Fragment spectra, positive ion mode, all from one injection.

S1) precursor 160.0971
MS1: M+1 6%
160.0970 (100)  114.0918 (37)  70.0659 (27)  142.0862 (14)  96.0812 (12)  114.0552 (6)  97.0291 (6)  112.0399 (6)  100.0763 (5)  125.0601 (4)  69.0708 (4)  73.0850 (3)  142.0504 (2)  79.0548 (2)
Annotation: C7H14NO3+; most likely C7H13NO3 as [M+H]+. No structure assigned. Class: Carboxylic acids and derivatives. RT = 520 s.
Fragment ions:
  69.0708 C5H9+ (loss of C2H5NO3)
  70.0659 C4H8N+ (loss of C3H6O3)
  79.0548 C6H7+ (loss of CH7NO3)
  96.0812 C6H10N+ (loss of CH2O2 + H2O)
  97.0291 C5H5O2+ (loss of C2H9NO)
  100.0763 C5H10NO+ (loss of C2H4O2)
  112.0399 C5H6NO2+ (loss of C2H8O)
  114.0552 C5H8NO2+ (loss of C2H6O)
  114.0918 C6H12NO+ (loss of CH2O2)
  125.0601 C7H9O2+ (loss of H2O + NH3)
  142.0862 C7H12NO2+ (loss of H2O)
  160.0970 C7H14NO3+ (precursor)

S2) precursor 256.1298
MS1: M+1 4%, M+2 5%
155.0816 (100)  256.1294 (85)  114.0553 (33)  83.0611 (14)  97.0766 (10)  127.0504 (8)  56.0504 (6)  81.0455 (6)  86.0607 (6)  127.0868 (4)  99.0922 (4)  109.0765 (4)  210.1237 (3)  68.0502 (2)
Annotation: Ion formula C11H18N3O4+; adduct and structure open. RT = 525 s.
Fragment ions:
  56.0504 C3H6N+
  81.0455 C4H5N2+
  83.0611 C4H7N2+
  86.0607 C4H8NO+
  97.0766 C5H9N2+
  114.0553 C5H8NO2+
  127.0504 C5H7N2O2+
  127.0868 C6H11N2O+
  155.0816 C7H11N2O2+
  256.1294 C11H18N3O4+ (precursor)

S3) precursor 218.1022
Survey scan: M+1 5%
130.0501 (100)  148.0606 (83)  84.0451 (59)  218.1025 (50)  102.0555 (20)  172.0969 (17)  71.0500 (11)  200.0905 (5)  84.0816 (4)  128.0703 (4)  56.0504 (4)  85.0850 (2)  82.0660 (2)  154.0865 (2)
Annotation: C9H16NO5+; most likely C9H15NO5 as [M+H]+. No structure assigned. Class: Carboxylic acids and derivatives. RT = 552 s.
Possible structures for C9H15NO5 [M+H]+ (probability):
  0.44 2-(butanoylamino)pentanedioic acid, CCCC(=O)NC(CCC(=O)O)C(=O)O
  0.56 other
Fragment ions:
  56.0504 C3H6N+
  71.0500 C4H7O+
  84.0451 C4H6NO+
  84.0816 C5H10N+
  102.0555 C4H8NO2+
  128.0703 C6H10NO2+ (loss of C3H6O3)
  130.0501 C5H8NO3+ (loss of C4H8O2)
  148.0606 C5H10NO4+ (loss of C4H6O)
  172.0969 C8H14NO3+ (loss of CH2O2)
  218.1025 C9H16NO5+ (precursor)

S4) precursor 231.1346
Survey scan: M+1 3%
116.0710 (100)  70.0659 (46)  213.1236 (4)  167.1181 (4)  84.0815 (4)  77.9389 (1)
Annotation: Ion formula C10H19N2O4+; adduct and structure open. Class: Carboxylic acids and derivatives. RT = 564 s.
Fragment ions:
  70.0659 C4H8N+
  116.0710 C5H10NO2+
  213.1236 C10H17N2O3+ (loss of H2O)

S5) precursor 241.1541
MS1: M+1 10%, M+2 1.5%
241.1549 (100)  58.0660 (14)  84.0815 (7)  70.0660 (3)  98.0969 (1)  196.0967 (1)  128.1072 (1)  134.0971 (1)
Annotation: Ion formula C12H21N2O3+; adduct and structure open. RT = 569 s.
Possible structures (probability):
  0.30 N,N-dimethyl-prolyl-proline, C[N+]1(C)CCCC1C(=O)N1CCCC1C(=O)O as [M]+
  0.03 CN(C)CCC=CC(=O)N1CCCC1C(=O)O as [M+H]+ (in silico)
  0.67 other
Fragment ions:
  58.0660 C3H8N+
  70.0660 C4H8N+
  84.0815 C5H10N+
  98.0969 C6H12N+
  128.1072 C7H14NO+
  196.0967 C10H14NO3+ (loss of C2H7N)
  241.1549 C12H21N2O3+ (precursor)

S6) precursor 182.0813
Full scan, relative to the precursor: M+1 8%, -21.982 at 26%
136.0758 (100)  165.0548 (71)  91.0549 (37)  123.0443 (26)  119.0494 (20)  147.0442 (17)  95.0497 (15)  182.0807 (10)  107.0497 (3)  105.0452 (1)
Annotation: [M+H]+ of Tyrosine (C9H11NO3); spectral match. c1cc(CC(N)C(=O)O)ccc1O. RT = 570 s.
Fragment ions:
  91.0549 C7H7+ (loss of C2H5NO3)
  95.0497 C6H7O+ (loss of C3H5NO2)
  107.0497 C7H7O+ (loss of C2H5NO2)
  119.0494 C8H7O+ (loss of CH5NO2)
  123.0443 C7H7O2+ (loss of C2H5NO)
  136.0758 C8H10NO+ (loss of CH2O2)
  147.0442 C9H7O2+ (loss of H2O + NH3)
  165.0548 C9H9O3+ (loss of NH3)
  182.0807 C9H12NO3+ (precursor)

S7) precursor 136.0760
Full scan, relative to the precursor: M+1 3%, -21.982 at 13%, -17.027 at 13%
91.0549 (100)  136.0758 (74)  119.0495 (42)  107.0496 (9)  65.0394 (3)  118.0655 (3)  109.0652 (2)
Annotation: Ion formula C8H10NO+; adduct and structure open. Possibly formed in the source. RT = 571 s.
Fragment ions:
  91.0549 C7H7+ (loss of CH3NO)
  107.0496 C7H7O+ (loss of CH3N)
  119.0495 C8H7O+ (loss of NH3)
  136.0758 C8H10NO+ (precursor)

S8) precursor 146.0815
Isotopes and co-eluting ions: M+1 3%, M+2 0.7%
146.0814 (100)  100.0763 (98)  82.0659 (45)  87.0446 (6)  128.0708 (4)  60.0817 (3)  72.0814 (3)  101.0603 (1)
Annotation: C6H12NO3+; most likely C6H11NO3 as [M+H]+. No structure assigned. Class: Carboxylic acids and derivatives. RT = 576 s.
Possible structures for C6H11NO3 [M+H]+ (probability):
  0.16 CN1CC(O)CC1C(=O)O
  0.09 O=C(O)C1CCC(O)CN1
  0.75 other
Fragment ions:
  82.0659 C5H8N+ (loss of CH2O2 + H2O)
  87.0446 C4H7O2+ (loss of C2H5NO)
  100.0763 C5H10NO+ (loss of CH2O2)
  128.0708 C6H10NO2+ (loss of H2O)
  146.0814 C6H12NO3+ (precursor)

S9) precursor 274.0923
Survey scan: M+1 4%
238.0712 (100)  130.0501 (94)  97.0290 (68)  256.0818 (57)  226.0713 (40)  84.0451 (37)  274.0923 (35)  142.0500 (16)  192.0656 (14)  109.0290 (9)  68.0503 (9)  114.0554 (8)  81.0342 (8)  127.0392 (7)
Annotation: Ion formula C11H16NO7+; adduct and structure open. Class: Carboxylic acids and derivatives. RT = 577 s.
Possible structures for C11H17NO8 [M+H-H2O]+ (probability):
  0.12 N-Fructosyl pyroglutamate, O=C(O)C1CCC(=O)N1CC1(O)OC(CO)C(O)C1O
  0.07 O=C(O)C1CCC(=O)N1CC1(O)OCC(O)C(O)C1O
  0.04 O=C(CN1C(=O)CCC1C(=O)O)C(O)C(O)C(O)CO
  0.77 other
Fragment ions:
  68.0503 C4H6N+
  81.0342 C5H5O+
  84.0451 C4H6NO+
  97.0290 C5H5O2+
  109.0290 C6H5O2+
  114.0554 C5H8NO2+
  127.0392 C6H7O3+
  130.0501 C5H8NO3+
  142.0500 C6H8NO3+
  192.0656 C10H10NO3+ (loss of CH6O4)
  226.0713 C10H12NO5+ (loss of CH4O2)
  238.0712 C11H12NO5+ (loss of 2 H2O)
  256.0818 C11H14NO6+ (loss of H2O)
  274.0923 C11H16NO7+ (precursor)

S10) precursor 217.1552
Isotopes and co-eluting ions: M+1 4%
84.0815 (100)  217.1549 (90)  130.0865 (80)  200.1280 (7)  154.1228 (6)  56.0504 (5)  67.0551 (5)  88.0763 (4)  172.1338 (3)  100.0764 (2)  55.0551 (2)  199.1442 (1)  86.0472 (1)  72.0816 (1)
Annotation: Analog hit: N-Methyllysine | CNCCCCC(N)C(=O)O | [M+H]+ | delta +56.0262 | +C3H4O. (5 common, 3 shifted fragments) Formula C10H20N2O3, [M+H]+. RT = 579 s.
Fragment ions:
  56.0504 C3H6N+
  67.0551 C5H7+
  84.0815 C5H10N+
  130.0865 C6H12NO2+ (loss of C4H9NO)
  154.1228 C9H16NO+ (loss of CH5NO2)
  172.1338 C9H18NO2+ (loss of CH3NO)
  200.1280 C10H18NO3+ (loss of NH3)
  217.1549 C10H21N2O3+ (precursor)

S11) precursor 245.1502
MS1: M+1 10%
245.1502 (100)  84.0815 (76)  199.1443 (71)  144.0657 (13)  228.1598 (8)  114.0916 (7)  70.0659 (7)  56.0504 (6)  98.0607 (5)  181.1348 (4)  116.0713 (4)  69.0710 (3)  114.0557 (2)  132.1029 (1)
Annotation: C11H21N2O4+; most likely C11H20N2O4 as [M+H]+. No structure assigned. RT = 580 s.
Possible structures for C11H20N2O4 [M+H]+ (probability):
  0.07 NCCCCC(C(=O)O)N1CCCC1C(=O)O (in silico)
  0.06 NC(CCCCN1CCCC1C(=O)O)C(=O)O (in silico)
  0.87 other
Fragment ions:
  56.0504 C3H6N+
  70.0659 C4H8N+
  84.0815 C5H10N+
  98.0607 C5H8NO+
  114.0916 C6H12NO+
  116.0713 C5H10NO2+
  144.0657 C6H10NO3+
  181.1348 C10H17N2O+ (loss of CH2O2 + H2O)
  199.1443 C10H19N2O2+ (loss of CH2O2)
  245.1502 C11H21N2O4+ (precursor)

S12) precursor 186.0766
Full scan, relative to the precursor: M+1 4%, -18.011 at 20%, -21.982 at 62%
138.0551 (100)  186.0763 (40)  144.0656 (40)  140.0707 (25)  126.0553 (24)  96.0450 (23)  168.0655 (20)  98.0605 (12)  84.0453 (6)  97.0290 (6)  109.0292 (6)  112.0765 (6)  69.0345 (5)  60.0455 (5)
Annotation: Ion formula C8H12NO4+; adduct and structure open. Class: Organooxygen compounds. RT = 589 s.
Possible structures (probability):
  0.30 N-acetylglucosamine, CC(=O)NC1C(O)OC(CO)C(O)C1O as [M+H-2H2O]+
  0.13 N-Acetyl-D-Mannosamine, CC(=O)NC(C=O)C(O)C(O)C(O)CO as [M+H-2H2O]+
  0.09 CC(=O)NC1C2OCC(O2)C(O)C1O as [M+H-H2O]+
  0.08 2-Acetamidoglucal, CC(=O)NC1=COC(CO)C(O)C1O as [M+H-H2O]+
  0.06 CC(=O)NC1=CC(O)C(CO)OC1O as [M+H-H2O]+
  0.34 other
Fragment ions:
  60.0455 C2H6NO+
  69.0345 C4H5O+
  84.0453 C4H6NO+
  96.0450 C5H6NO+ (loss of C3H6O3)
  97.0290 C5H5O2+ (loss of C3H7NO2)
  98.0605 C5H8NO+ (loss of C3H4O3)
  109.0292 C6H5O2+ (loss of C2H7NO2)
  112.0765 C6H10NO+ (loss of C2H2O3)
  126.0553 C6H8NO2+ (loss of C2H4O2)
  138.0551 C7H8NO2+ (loss of CH4O2)
  140.0707 C7H10NO2+ (loss of CH2O2)
  144.0656 C6H10NO3+ (loss of C2H2O)
  168.0655 C8H10NO3+ (loss of H2O)
  186.0763 C8H12NO4+ (precursor)

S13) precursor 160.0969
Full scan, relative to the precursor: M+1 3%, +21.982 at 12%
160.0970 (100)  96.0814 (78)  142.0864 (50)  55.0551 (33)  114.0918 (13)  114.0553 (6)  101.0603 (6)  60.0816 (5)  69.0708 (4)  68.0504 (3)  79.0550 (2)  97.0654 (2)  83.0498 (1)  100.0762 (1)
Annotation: C7H14NO3+; most likely C7H13NO3 as [M+H]+. No structure assigned. Class: Carboxylic acids and derivatives. RT = 596 s.
Fragment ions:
  55.0551 C4H7+
  60.0816 C3H10N+
  69.0708 C5H9+ (loss of C2H5NO3)
  96.0814 C6H10N+ (loss of CH2O2 + H2O)
  101.0603 C5H9O2+ (loss of C2H5NO)
  114.0553 C5H8NO2+ (loss of C2H6O)
  114.0918 C6H12NO+ (loss of CH2O2)
  142.0864 C7H12NO2+ (loss of H2O)
  160.0970 C7H14NO3+ (precursor)

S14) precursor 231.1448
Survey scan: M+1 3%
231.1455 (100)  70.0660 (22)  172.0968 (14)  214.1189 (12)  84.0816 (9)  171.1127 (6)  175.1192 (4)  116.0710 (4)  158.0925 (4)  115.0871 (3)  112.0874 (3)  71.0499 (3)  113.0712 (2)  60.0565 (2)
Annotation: C9H19N4O3+; most likely C9H18N4O3 as [M+H]+. No structure assigned. Class: Carboxylic acids and derivatives. RT = 604 s.
Fragment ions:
  70.0660 C4H8N+
  71.0499 C4H7O+
  84.0816 C5H10N+
  112.0874 C5H10N3+
  113.0712 C5H9N2O+
  115.0871 C5H11N2O+
  116.0710 C5H10NO2+
  158.0925 C6H12N3O2+ (loss of C3H7NO)
  171.1127 C8H15N2O2+ (loss of CH4N2O)
  172.0968 C8H14NO3+ (loss of CH5N3)
  175.1192 C6H15N4O2+ (loss of C3H4O)
  214.1189 C9H16N3O3+ (loss of NH3)
  231.1455 C9H19N4O3+ (precursor)

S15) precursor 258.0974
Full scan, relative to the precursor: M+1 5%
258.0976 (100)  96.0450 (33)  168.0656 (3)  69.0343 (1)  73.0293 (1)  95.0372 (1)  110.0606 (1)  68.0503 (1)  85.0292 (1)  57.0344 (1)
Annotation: Ion formula probably C11H16NO6+. This ion alone may not settle the call. RT = 615 s.
Fragment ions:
  96.0450 C5H6NO+
  168.0656 C8H10NO3+ (loss of C3H6O3)
  258.0976 C11H16NO6+ (precursor)

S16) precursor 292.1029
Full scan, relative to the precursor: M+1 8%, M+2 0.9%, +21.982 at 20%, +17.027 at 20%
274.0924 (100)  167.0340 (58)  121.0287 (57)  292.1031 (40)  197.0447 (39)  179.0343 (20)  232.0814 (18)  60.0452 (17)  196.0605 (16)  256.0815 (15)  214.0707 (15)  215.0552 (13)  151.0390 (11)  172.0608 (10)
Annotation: Ion formula C11H18NO8+; adduct and structure open. Class: Organooxygen compounds. RT = 622 s.
Fragment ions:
  60.0452 C2H6NO+
  121.0287 C7H5O2+
  151.0390 C8H7O3+
  167.0340 C8H7O4+
  172.0608 C7H10NO4+
  179.0343 C9H7O4+
  196.0605 C9H10NO4+ (loss of C2H8O4)
  197.0447 C9H9O5+ (loss of C2H9NO3)
  214.0707 C9H12NO5+ (loss of C2H6O3)
  215.0552 C9H11O6+ (loss of C2H7NO2)
  232.0814 C9H14NO6+ (loss of C2H4O2)
  256.0815 C11H14NO6+ (loss of 2 H2O)
  274.0924 C11H16NO7+ (loss of H2O)
  292.1031 C11H18NO8+ (precursor)

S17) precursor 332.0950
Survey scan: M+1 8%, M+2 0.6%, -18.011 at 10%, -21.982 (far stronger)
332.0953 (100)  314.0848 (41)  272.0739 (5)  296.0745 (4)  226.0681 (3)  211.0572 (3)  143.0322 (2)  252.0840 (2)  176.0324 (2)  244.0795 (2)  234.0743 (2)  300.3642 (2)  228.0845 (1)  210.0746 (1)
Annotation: C11H19NO9, seen as [M+Na]+. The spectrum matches N-acetylneuraminate, CC(O)=NC1C(O)CC(O)(C(=O)O)OC1C(O)C(O)CO (MSI level 2). Compound class: Organooxygen compounds. RT = 627 s.
Fragment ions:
  143.0322 C4H8NaO4+
  210.0746 C8H13NNaO4+
  211.0572 C8H12NaO5+
  226.0681 C8H13NNaO5+
  228.0845 C8H15NNaO5+
  244.0795 C8H15NNaO6+ (loss of C3H4O3)
  252.0840 C10H15NNaO5+ (loss of CH4O4)
  272.0739 C9H15NNaO7+ (loss of C2H4O2)
  314.0848 C11H17NNaO8+ (loss of H2O)
  332.0953 C11H19NNaO9+ (precursor)

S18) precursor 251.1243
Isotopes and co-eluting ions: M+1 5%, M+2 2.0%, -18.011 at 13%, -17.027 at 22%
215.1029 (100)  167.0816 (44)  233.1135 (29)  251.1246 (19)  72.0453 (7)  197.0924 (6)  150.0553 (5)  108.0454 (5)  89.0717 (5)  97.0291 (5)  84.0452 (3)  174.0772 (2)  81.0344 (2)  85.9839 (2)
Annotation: C9H19N2O6+; most likely C9H18N2O6 as [M+H]+. No structure assigned. RT = 627 s.
Possible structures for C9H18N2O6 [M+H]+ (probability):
  0.11 NC(=O)CCNCC(=O)C(O)C(O)C(O)CO (in silico)
  0.04 NCCC(=O)NCC(=O)C(O)C(O)C(O)CO
  0.85 other
Fragment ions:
  72.0453 C3H6NO+
  89.0717 C3H9N2O+
  97.0291 C5H5O2+
  108.0454 C6H6NO+
  150.0553 C8H8NO2+
  167.0816 C8H11N2O2+ (loss of CH8O4)
  197.0924 C9H13N2O3+ (loss of 3 H2O)
  215.1029 C9H15N2O4+ (loss of 2 H2O)
  233.1135 C9H17N2O5+ (loss of H2O)
  251.1246 C9H19N2O6+ (precursor)

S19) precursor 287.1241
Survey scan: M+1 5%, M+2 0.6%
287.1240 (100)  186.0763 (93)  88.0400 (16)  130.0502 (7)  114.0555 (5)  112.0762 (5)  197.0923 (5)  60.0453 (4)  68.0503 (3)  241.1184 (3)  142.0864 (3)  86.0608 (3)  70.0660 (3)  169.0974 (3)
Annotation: Ion formula C12H19N2O6+; adduct and structure open. Class: Carboxylic acids and derivatives. RT = 628 s.
Fragment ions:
  60.0453 C2H6NO+
  88.0400 C3H6NO2+
  112.0762 C6H10NO+
  114.0555 C5H8NO2+
  130.0502 C5H8NO3+
  186.0763 C8H12NO4+
  197.0923 C9H13N2O3+ (loss of C3H6O3)
  287.1240 C12H19N2O6+ (precursor)

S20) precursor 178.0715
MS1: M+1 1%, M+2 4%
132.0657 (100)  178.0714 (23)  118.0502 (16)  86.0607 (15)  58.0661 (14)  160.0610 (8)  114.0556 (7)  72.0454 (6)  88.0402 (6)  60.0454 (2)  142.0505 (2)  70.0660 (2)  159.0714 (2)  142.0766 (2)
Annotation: C6H12NO5+; most likely C6H11NO5 as [M+H]+. No structure assigned. Class: Carboxylic acids and derivatives. RT = 631 s.
Possible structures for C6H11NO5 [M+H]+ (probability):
  0.35 2-(carboxymethylamino)-3-hydroxybutanoic acid, CC(O)C(NCC(=O)O)C(=O)O
  0.06 CNC(CC(O)C(=O)O)C(=O)O (in silico)
  0.59 other
Fragment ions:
  58.0661 C3H8N+
  72.0454 C3H6NO+
  86.0607 C4H8NO+ (loss of C2H4O4)
  88.0402 C3H6NO2+ (loss of C3H6O3)
  114.0556 C5H8NO2+ (loss of CH2O2 + H2O)
  118.0502 C4H8NO3+ (loss of C2H4O2)
  132.0657 C5H10NO3+ (loss of CH2O2)
  160.0610 C6H10NO4+ (loss of H2O)
  178.0714 C6H12NO5+ (precursor)

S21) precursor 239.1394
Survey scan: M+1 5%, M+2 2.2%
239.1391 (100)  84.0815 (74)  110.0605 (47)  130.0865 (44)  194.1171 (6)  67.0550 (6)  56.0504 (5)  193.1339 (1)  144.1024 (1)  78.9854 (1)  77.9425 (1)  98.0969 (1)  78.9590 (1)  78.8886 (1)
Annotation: C12H19N2O3+; most likely C12H18N2O3 as [M+H]+. No structure assigned. RT = 637 s.
Possible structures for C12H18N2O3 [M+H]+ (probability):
  0.08 2-amino-6-(2-methyl-4-oxopyridin-1-yl)hexanoic acid, Cc1cc(=O)ccn1CCCCC(N)C(=O)O
  0.03 NC(CCCCNc1ccc(O)cc1)C(=O)O (in silico)
  0.89 other
Fragment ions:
  56.0504 C3H6N+
  67.0550 C5H7+
  84.0815 C5H10N+
  110.0605 C6H8NO+
  130.0865 C6H12NO2+
  194.1171 C11H16NO2+ (loss of CH3NO)
  239.1391 C12H19N2O3+ (precursor)

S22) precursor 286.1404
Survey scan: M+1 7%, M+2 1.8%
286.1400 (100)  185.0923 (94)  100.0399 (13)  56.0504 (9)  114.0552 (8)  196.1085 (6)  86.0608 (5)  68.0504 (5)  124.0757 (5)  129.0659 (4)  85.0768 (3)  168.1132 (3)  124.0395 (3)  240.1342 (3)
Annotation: Ion formula C12H20N3O5+; adduct and structure open. Class: Carboxylic acids and derivatives. RT = 645 s.
Possible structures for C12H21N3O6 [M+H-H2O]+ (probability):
  0.30 Nicotianamine, NC(CCNC(CCN1CCC1C(=O)O)C(=O)O)C(=O)O
  0.70 other
Fragment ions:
  56.0504 C3H6N+
  68.0504 C4H6N+
  86.0608 C4H8NO+
  100.0399 C4H6NO2+
  114.0552 C5H8NO2+
  124.0757 C7H10NO+
  129.0659 C5H9N2O2+
  185.0923 C8H13N2O3+
  196.1085 C9H14N3O2+ (loss of C3H6O3)
  286.1400 C12H20N3O5+ (precursor)

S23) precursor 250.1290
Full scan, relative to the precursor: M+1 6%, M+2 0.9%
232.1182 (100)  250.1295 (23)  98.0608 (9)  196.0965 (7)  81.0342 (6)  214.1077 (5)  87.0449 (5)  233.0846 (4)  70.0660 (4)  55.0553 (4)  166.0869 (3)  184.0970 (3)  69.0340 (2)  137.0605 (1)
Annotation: C10H20NO6+; most likely C10H19NO6 as [M+H]+. No structure assigned. RT = 647 s.
Possible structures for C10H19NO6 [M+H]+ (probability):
  0.22 O=C(O)CCCCNCC1(O)OCC(O)C1O
  0.07 O=C(O)CCCCNCC(=O)C(O)C(O)CO (in silico)
  0.71 other
Fragment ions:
  81.0342 C5H5O+
  87.0449 C4H7O2+
  98.0608 C5H8NO+
  196.0965 C10H14NO3+ (loss of 3 H2O)
  214.1077 C10H16NO4+ (loss of 2 H2O)
  232.1182 C10H18NO5+ (loss of H2O)
  250.1295 C10H20NO6+ (precursor)

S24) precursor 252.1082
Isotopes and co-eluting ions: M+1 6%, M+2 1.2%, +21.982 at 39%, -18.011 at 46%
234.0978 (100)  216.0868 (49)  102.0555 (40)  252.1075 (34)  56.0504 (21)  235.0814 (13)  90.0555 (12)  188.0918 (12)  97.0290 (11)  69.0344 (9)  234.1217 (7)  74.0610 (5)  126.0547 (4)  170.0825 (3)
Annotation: C9H18NO7+; most likely C9H17NO7 as [M+H]+. No structure assigned. Class: Carboxylic acids and derivatives. RT = 648 s.
Possible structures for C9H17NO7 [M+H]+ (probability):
  0.21 N-(1-Deoxy-1-fructosyl)alanine, CC(NCC1(O)OC(CO)C(O)C1O)C(=O)O
  0.16 N-(1-deoxy-fructopyranos-1-yl)-alanine betaine, CC(NCC1(O)OCC(O)C(O)C1O)C(=O)O
  0.14 CC(NC(C=O)C(O)C(O)C(O)CO)C(=O)O
  0.04 CC(NCC(=O)C(O)C(O)C(O)CO)C(=O)O
  0.45 other
Fragment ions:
  56.0504 C3H6N+
  69.0344 C4H5O+
  74.0610 C3H8NO+
  90.0555 C3H8NO2+
  97.0290 C5H5O2+
  102.0555 C4H8NO2+
  126.0547 C6H8NO2+
  188.0918 C8H14NO4+ (loss of CH2O2 + H2O)
  216.0868 C9H14NO5+ (loss of 2 H2O)
  234.0978 C9H16NO6+ (loss of H2O)
  235.0814 C9H15O7+ (loss of NH3)
  252.1075 C9H18NO7+ (precursor)

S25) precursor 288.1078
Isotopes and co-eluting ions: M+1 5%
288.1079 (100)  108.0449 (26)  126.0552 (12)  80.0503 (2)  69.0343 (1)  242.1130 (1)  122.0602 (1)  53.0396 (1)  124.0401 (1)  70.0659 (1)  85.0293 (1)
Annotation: Ion formula C12H18NO7+; adduct and structure open. RT = 657 s.
Fragment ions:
  53.0396 C4H5+
  69.0343 C4H5O+
  80.0503 C5H6N+
  108.0449 C6H6NO+
  122.0602 C7H8NO+
  126.0552 C6H8NO2+
  288.1079 C12H18NO7+ (precursor)

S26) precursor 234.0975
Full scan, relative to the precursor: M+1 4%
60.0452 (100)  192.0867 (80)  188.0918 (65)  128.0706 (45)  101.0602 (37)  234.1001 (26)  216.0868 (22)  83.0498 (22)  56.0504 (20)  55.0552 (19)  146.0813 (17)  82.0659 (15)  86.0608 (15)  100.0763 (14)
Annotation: C9H16NO6+; most likely C9H15NO6 as [M+H]+. No structure assigned. RT = 658 s.
Possible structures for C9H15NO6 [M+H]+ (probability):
  0.10 CC(=O)NC(CCCC(O)C(=O)O)C(=O)O (in silico)
  0.04 CC(CC(=O)O)CC(=O)NC(CO)C(=O)O (in silico)
  0.04 6-[[(1S)-1-carboxy-2-hydroxyethyl]amino]-6-oxohexanoic acid, O=C(O)CCCCC(=O)NC(CO)C(=O)O (in silico)
  0.82 other
Fragment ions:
  55.0552 C4H7+
  56.0504 C3H6N+
  60.0452 C2H6NO+
  82.0659 C5H8N+
  83.0498 C5H7O+
  86.0608 C4H8NO+
  100.0763 C5H10NO+
  101.0602 C5H9O2+
  128.0706 C6H10NO2+
  146.0813 C6H12NO3+ (loss of C3H4O3)
  188.0918 C8H14NO4+ (loss of CH2O2)
  192.0867 C7H14NO5+ (loss of C2H2O)
  216.0868 C9H14NO5+ (loss of H2O)
  234.1001 C9H16NO6+ (precursor)

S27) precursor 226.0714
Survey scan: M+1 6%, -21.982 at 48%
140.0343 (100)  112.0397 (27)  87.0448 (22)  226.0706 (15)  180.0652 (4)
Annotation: C10H12NO5+; most likely C10H11NO5 as [M+H]+. No structure assigned. RT = 658 s.
Possible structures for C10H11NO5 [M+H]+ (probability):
  0.14 O=C(O)CCCOC(=O)c1cccnc1O (in silico)
  0.86 other
Fragment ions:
  87.0448 C4H7O2+
  112.0397 C5H6NO2+
  140.0343 C6H6NO3+ (loss of C4H6O2)
  226.0706 C10H12NO5+ (precursor)

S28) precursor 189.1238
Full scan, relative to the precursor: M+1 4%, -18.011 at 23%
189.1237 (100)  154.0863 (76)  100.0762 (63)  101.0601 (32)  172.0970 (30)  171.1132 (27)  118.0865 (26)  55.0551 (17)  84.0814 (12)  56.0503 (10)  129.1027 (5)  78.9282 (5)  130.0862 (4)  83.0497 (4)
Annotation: C8H17N2O3+; most likely C8H16N2O3 as [M+H]+. No structure assigned. RT = 663 s.
Fragment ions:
  55.0551 C4H7+
  56.0503 C3H6N+
  83.0497 C5H7O+
  84.0814 C5H10N+
  100.0762 C5H10NO+ (loss of C3H7NO2)
  101.0601 C5H9O2+ (loss of C3H8N2O)
  118.0865 C5H12NO2+ (loss of C3H5NO)
  129.1027 C6H13N2O+ (loss of C2H4O2)
  130.0862 C6H12NO2+ (loss of C2H5NO)
  154.0863 C8H12NO2+ (loss of H2O + NH3)
  171.1132 C8H15N2O2+ (loss of H2O)
  172.0970 C8H14NO3+ (loss of NH3)
  189.1237 C8H17N2O3+ (precursor)

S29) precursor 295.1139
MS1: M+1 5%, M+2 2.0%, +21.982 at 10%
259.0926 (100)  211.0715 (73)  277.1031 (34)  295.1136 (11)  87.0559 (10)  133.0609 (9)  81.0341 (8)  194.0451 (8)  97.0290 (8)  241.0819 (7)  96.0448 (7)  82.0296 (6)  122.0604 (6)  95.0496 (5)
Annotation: C10H19N2O8+; most likely C10H18N2O8 as [M+H]+. No structure assigned. Class: Carboxylic acids and derivatives. RT = 664 s.
Possible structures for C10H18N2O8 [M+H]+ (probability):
  0.25 Fructose-asparagine, NC(=O)CC(NCC(=O)C(O)C(O)C(O)CO)C(=O)O
  0.04 NC(=O)CC(NCC1(O)OCC(O)C(O)C1O)C(=O)O
  0.04 NC(=O)CC(NC(C=O)C(O)C(O)C(O)CO)C(=O)O (in silico)
  0.67 other
Fragment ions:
  81.0341 C5H5O+
  82.0296 C4H4NO+
  87.0559 C3H7N2O+
  95.0496 C6H7O+
  96.0448 C5H6NO+
  97.0290 C5H5O2+
  122.0604 C7H8NO+
  133.0609 C4H9N2O3+
  194.0451 C9H8NO4+
  211.0715 C9H11N2O4+ (loss of CH8O4)
  241.0819 C10H13N2O5+ (loss of 3 H2O)
  259.0926 C10H15N2O6+ (loss of 2 H2O)
  277.1031 C10H17N2O7+ (loss of H2O)
  295.1136 C10H19N2O8+ (precursor)

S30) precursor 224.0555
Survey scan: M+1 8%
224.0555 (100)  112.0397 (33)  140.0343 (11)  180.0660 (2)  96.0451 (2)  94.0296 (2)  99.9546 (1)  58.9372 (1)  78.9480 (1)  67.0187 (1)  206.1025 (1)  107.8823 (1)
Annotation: Formula only (level 4): C10H9NO5, [M+H]+. RT = 676 s.
Fragment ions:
  94.0296 C5H4NO+
  96.0451 C5H6NO+
  112.0397 C5H6NO2+
  140.0343 C6H6NO3+ (loss of C4H4O2)
  180.0660 C9H10NO3+ (loss of CO2)
  224.0555 C10H10NO5+ (precursor)

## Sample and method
Organism: Homo sapiens
Instrument: Thermo Q Exactive HF hybrid Orbitrap
Preparation in this study: Stool polar metabolite extraction at 10 mg/mL; HILIC (SeQuant ZIC-pHILIC) LC-MS/MS on Thermo Q Exactive HF with data-dependent acquisition.
Material: feces
Clinical group: peanut allergic
Time: infancy
Sample metadata: chromatography: HILIC; SeQuant ZIC-pHILIC (150 x 2.1 mm,5um); allergic infant: Allergic infant
Project: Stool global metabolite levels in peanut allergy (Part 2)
